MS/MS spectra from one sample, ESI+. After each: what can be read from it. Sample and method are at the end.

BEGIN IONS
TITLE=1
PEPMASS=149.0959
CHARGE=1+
149.0960 999 C10H13O+ (precursor)
121.0647 252 C8H9O+ loss of C2H4
93.0699 158 C7H9+ loss of C3H4O
84.9597 146
121.1010 113 C9H13+ loss of CO
107.0855 106 C8H11+ loss of C2H2O
121.0282 96
105.0334 94 C7H5O+ loss of C3H8
131.0854 80 C10H11+ loss of H2O
91.0541 69 C7H7+ loss of C3H6O
131.0491 46
109.0650 35 C7H9O+ loss of C3H4
105.0699 34 C8H9+ loss of C2H4O
102.9702 31
120.9797 26
79.0542 26 C6H7+ loss of C4H6O
131.0682 25
57.0830 24
92.1241 22
93.8775 22
84.9625 22
END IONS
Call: Composition C10H13O+; not identified further. It comes off at 14.6 min.

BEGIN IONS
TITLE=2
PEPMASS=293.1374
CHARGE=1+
293.1365 999 C16H21O5+ (precursor)
275.1266 394 C16H19O4+ loss of H2O
247.1324 287 C15H19O3+ loss of CH2O2
233.1169 264 C14H17O3+ loss of C2H4O2
229.1220 211 C15H17O2+ loss of CH2O2 + H2O
205.1223 191 C13H17O2+ loss of C3H4O3
275.1629 182
187.1118 164 C13H15O+
123.0438 153 C7H7O2+
257.1170 150 C16H17O3+ loss of 2 H2O
201.1272 145 C14H17O+ loss of C2H4O4
215.1059 128 C14H15O2+ loss of C2H6O3
154.0986 128
233.1535 121
159.1167 112 C12H15+
153.0911 106 C9H13O2+
247.1690 99
191.1063 99 C12H15O2+
99.0440 93 C5H7O2+
229.1585 92
137.0596 92 C8H9O2+
135.0803 88 C9H11O+
109.0648 88 C7H9O+
149.0959 88 C10H13O+
123.0804 83 C8H11O+
139.0389 83 C7H7O3+
219.1379 82 C14H19O2+ loss of C2H2O3
173.0961 81 C12H13O+
191.0699 79 C11H11O3+
189.0909 74 C12H13O2+
147.0803 73 C10H11O+
127.0753 69 C7H11O2+
139.0753 69 C8H11O2+
175.1116 68 C12H15O+
211.1117 66 C15H15O+ loss of CH6O4
167.0704 66 C9H11O3+
END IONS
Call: Composition C16H21O5+; not identified further. It comes off at 14.7 min.

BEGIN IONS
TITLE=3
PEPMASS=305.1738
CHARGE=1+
305.1736 999 C18H25O4+ (precursor)
287.1633 503 C18H23O3+ loss of H2O
259.1326 360 C16H19O3+ loss of C2H6O
287.1254 308
245.1529 288 C16H21O2+ loss of C2H4O2
259.1679 227
269.1533 193 C18H21O2+ loss of 2 H2O
241.1582 192 C17H21O+ loss of CH2O2 + H2O
241.1215 191 C16H17O2+ loss of C2H8O2
245.1163 183 C15H17O3+ loss of C3H8O
227.1424 162 C16H19O+ loss of C2H6O3
199.1117 162 C14H15O+
259.1154 161
217.1220 145 C14H17O2+ loss of C4H8O2
231.1373 138 C15H19O2+ loss of C3H6O2
228.1252 137
213.1271 128 C15H17O+ loss of C3H8O3
171.1166 126 C13H15+
201.1274 122 C14H17O+
203.1067 116 C13H15O2+
243.1373 115 C16H19O2+ loss of C2H6O2
231.1015 115 C14H15O3+ loss of C4H10O
175.1118 113 C12H15O+
163.0753 108 C10H11O2+
109.0648 108 C7H9O+
157.1013 104 C12H13+
145.1011 104 C11H13+
247.1321 103 C15H19O3+ loss of C3H6O
149.0963 101 C10H13O+
227.1067 100 C15H15O2+ loss of C3H10O2
263.1632 100 C16H23O3+ loss of C2H2O
187.1119 97 C13H15O+
125.0597 96 C7H9O2+
151.0753 96 C9H11O2+
173.0961 95 C12H13O+
123.0803 95 C8H11O+
END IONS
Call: Composition C18H25O4+; not identified further. It comes off at 14.6 min.

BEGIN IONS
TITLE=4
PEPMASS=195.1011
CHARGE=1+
195.1014 999 C11H15O3+ (precursor)
89.0596 889
181.0710 500
149.0961 381 C10H13O+ loss of CH2O2
177.0909 338 C11H13O2+ loss of H2O
163.0751 330 C10H11O2+ loss of CH4O
135.1167 273
135.0803 241 C9H11O+ loss of C2H4O2
133.0857 203
177.1274 188
163.0388 186
153.0908 182 C9H13O2+ loss of C2H2O
107.0855 181 C8H11+ loss of C3H4O3
121.1011 166 C9H13+ loss of C2H2O3
149.1322 119
137.0959 114 C9H13O+ loss of C2H2O2
93.0696 96 C7H9+
167.1066 94 C10H15O2+ loss of CO
159.1168 89
163.0604 85
121.0646 68 C8H9O+ loss of C3H6O2
119.0856 67 C9H11+ loss of C2H4O3
139.0753 63 C8H11O2+ loss of C3H4O
95.0854 62 C7H11+
133.1010 61 C10H13+ loss of CH2O3
149.0597 61 C9H9O2+ loss of C2H6O
81.0698 58 C6H9+
107.0701 55 C4H11O3+ loss of C7H4
153.1275 53
123.0804 48 C8H11O+ loss of C3H4O2
97.0647 48 C6H9O+ loss of C5H6O2
151.0959 48
138.0665 48
109.1011 47 C8H13+ loss of C3H2O3
131.0856 47 C10H11+ loss of CH2O2 + H2O
177.0545 46
END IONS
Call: Composition C11H15O3+; not identified further. It comes off at 14.6 min.

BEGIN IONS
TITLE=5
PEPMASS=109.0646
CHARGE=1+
109.0648 999 C7H9O+ (precursor)
67.0543 849 C5H7+ loss of C2H2O
81.0698 400 C6H9+ loss of CO
94.0412 121 C6H6O+•
79.0542 121 C6H7+ loss of CH2O
55.0543 51 C4H7+ loss of C3H2O
91.0541 40 C7H7+ loss of H2O
107.0491 38
53.0387 35 C4H5+ loss of C3H4O
107.0855 25
81.0334 22
95.0490 22
69.0699 22
END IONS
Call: Composition C7H9O+; not identified further. It comes off at 14.7 min.

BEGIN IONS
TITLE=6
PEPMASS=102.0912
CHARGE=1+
102.0913 999 C5H12NO+ (precursor)
74.0964 362 C4H12N+ loss of CO
58.0652 216 C3H8N+ loss of C2H4O
74.0600 128 C3H8NO+ loss of C2H4
72.0807 61 C4H10N+ loss of CH2O
56.0496 41 C3H6N+ loss of C2H6O
85.0284 39
57.0700 24 C4H9+ loss of CH3NO
60.0445 24 C2H6NO+ loss of C3H6
60.0809 17 C3H10N+ loss of C2H2O
84.0807 16 C5H10N+ loss of H2O
END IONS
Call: Composition C5H12NO+; not identified further. It comes off at 14.7 min.

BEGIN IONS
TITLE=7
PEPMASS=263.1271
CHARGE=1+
263.1264 999 C15H19O4+ (precursor)
179.0702 586 C10H11O3+ loss of C5H8O
221.1169 482 C13H17O3+ loss of C2H2O
245.1166 475 C15H17O3+ loss of H2O
217.1221 468 C14H17O2+ loss of CH2O2
203.1066 328 C13H15O2+ loss of C2H4O2
245.1532 300
175.1117 203 C12H15O+ loss of C3H4O3
189.1273 184 C13H17O+ loss of C2H2O3
161.0960 151 C11H13O+
179.1066 142 C11H15O2+ loss of C4H4O2
217.1588 140
137.0233 131 C7H5O3+
235.1326 129 C14H19O3+ loss of CO
203.1428 119
199.1122 114 C14H15O+ loss of CH2O2 + H2O
123.0806 101 C8H11O+
189.0906 99 C12H13O2+ loss of C3H6O2
151.0751 99 C9H11O2+
135.0804 96 C9H11O+
217.0860 95 C13H13O3+ loss of C2H6O
207.1011 92 C12H15O3+ loss of C3H4O
157.1010 91 C12H13+
171.1166 90 C13H15+ loss of C2H4O4
83.0491 87 C5H7O+
109.0285 83 C6H5O2+
203.0701 83 C12H11O3+ loss of C3H8O
149.0961 82 C10H13O+
185.1325 82 C14H17+ loss of CH2O4
245.0806 77
227.1430 77
147.0804 75 C10H11O+
124.0756 75
137.0597 74 C8H9O2+
193.1219 74 C12H17O2+ loss of C3H2O2
143.0855 73 C11H11+
END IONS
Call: Composition C15H19O4+; not identified further. It comes off at 14.6 min.

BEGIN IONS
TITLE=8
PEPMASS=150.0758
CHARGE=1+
132.0655 999 C5H10NO3+ loss of H2O
104.0706 487 C4H10NO2+ loss of CH2O2
122.0811 350 C4H12NO3+ loss of CO
150.0763 215 C5H12NO4+ (precursor)
86.0600 200 C4H8NO+ loss of CH2O2 + H2O
56.0497 134 C3H6N+ loss of C2H6O4
57.0336 95 C3H5O+ loss of C2H7NO3
84.9597 26
68.0494 23
84.0445 23
114.0548 22
END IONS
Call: Ion C5H12NO4+, likely [M+H]+ of C5H11NO4; structure open. Likely class: Carboxylic acids and derivatives. It comes off at 14.7 min.
Chance of each structure for C5H11NO4 [M+H]+: N-[1,3-dihydroxy-2-(hydroxymethyl)propan-2-yl]formamide, O=CNC(CO)(CO)CO: 0.48 | N-(2,3,4-trihydroxybutyl)formamide, O=CNCC(O)C(O)CO: 0.10 | not listed: 0.42

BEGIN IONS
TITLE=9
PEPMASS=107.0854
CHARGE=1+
107.0854 999 C8H11+ (precursor)
91.0542 626 C7H7+ loss of CH4
79.0542 399 C6H7+ loss of C2H4
105.0699 335
95.0492 75
65.0386 33 C5H5+ loss of C3H6
67.0543 27 C5H7+ loss of C3H4
88.0942 17
END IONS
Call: Composition C8H11+; not identified further. It comes off at 14.7 min.
Chance of each structure for C8H12O [M+H-H2O]+: 2,5-dimethylcyclohexa-2,4-dien-1-ol, CC1=CC=C(C)C(O)C1: 0.07 | 1,5-dimethylcyclohexa-2,4-dien-1-ol, CC1=CC=CC(C)(O)C1: 0.06 | 1,4-dimethylcyclohexa-2,4-dien-1-ol, CC1=CCC(C)(O)C=C1: 0.05 | not listed: 0.82

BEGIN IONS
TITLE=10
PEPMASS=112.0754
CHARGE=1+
112.0756 999 C6H10NO+ (precursor)
69.0335 674 C4H5O+ loss of C2H5N
84.0807 239 C5H10N+ loss of CO
69.0698 76 C5H9+ loss of HNCO
94.0651 28 C6H8N+ loss of H2O
70.0650 21
82.0650 19
67.0544 15
84.0445 14
END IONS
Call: Composition C6H10NO+; not identified further. Likely class: Pyrrolidines. It comes off at 14.7 min.

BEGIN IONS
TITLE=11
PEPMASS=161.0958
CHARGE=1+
161.0960 999 C11H13O+ (precursor)
133.0648 212 C9H9O+ loss of C2H4
133.1011 129 C10H13+ loss of CO
146.0726 88 C10H10O+•
105.0699 82 C8H9+ loss of C3H4O
119.0855 61 C9H11+ loss of C2H2O
143.0857 47 C11H11+ loss of H2O
91.0544 22 C7H7+ loss of C4H6O
129.0545 20
101.0597 19
146.9744 17
69.0334 13 C4H5O+ loss of C7H8
132.9589 12
128.0618 8
117.0697 8
131.0857 7
119.0493 6
121.0651 6
81.0697 6
116.0708 6
114.9483 5
79.0544 5
END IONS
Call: Composition C11H13O+; not identified further. It comes off at 14.6 min.

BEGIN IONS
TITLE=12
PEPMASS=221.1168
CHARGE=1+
161.0960 999 C11H13O+ loss of C2H4O2
221.1170 977 C13H17O3+ (precursor)
203.1066 831 C13H15O2+ loss of H2O
85.0284 409 C4H5O2+
165.0546 403 C9H9O3+ loss of C4H8
137.0961 244 C9H13O+ loss of C4H4O2
175.1117 235 C12H15O+ loss of CH2O2
83.0491 204 C5H7O+
163.0753 189 C10H11O2+ loss of C3H6O
137.0597 157 C8H9O2+ loss of C5H8O
179.1065 151 C11H15O2+ loss of C2H2O
203.1428 143
203.0703 122
161.1324 106
147.1167 101 C11H15+ loss of C2H2O3
133.1011 98 C10H13+ loss of C3H4O3
175.1479 80
119.0855 73 C9H11+
159.1170 68 C12H15+ loss of CH2O3
193.1224 65 C12H17O2+ loss of CO
175.0752 65 C11H11O2+ loss of C2H6O
147.0803 62 C10H11O+ loss of C3H6O2
123.0803 60 C8H11O+ loss of C5H6O2
193.0861 55 C11H13O3+ loss of C2H4
107.0855 51 C8H11+
157.1013 50 C12H13+ loss of CH2O2 + H2O
151.0753 46 C9H11O2+ loss of C4H6O
105.0698 46 C8H9+
135.0805 45 C9H11O+ loss of C4H6O2
189.0911 43 C12H13O2+ loss of CH4O
137.0234 43 C7H5O3+ loss of C6H12
185.1325 43
163.1116 42 C11H15O+ loss of C2H2O2
121.1011 41 C9H13+
165.0911 41 C10H13O2+ loss of C3H4O
109.0648 40 C7H9O+
END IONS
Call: Composition C13H17O3+; not identified further. Possibly an in-source product of scan 7. It comes off at 14.7 min.

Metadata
Mass spectrometer: Q Exactive HF
Extract: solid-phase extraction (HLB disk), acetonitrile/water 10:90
Material: river surface water
Method: LC-HRMS Q Exactive HF, positive mode
Setting: river, Luxembourg monitoring
Study: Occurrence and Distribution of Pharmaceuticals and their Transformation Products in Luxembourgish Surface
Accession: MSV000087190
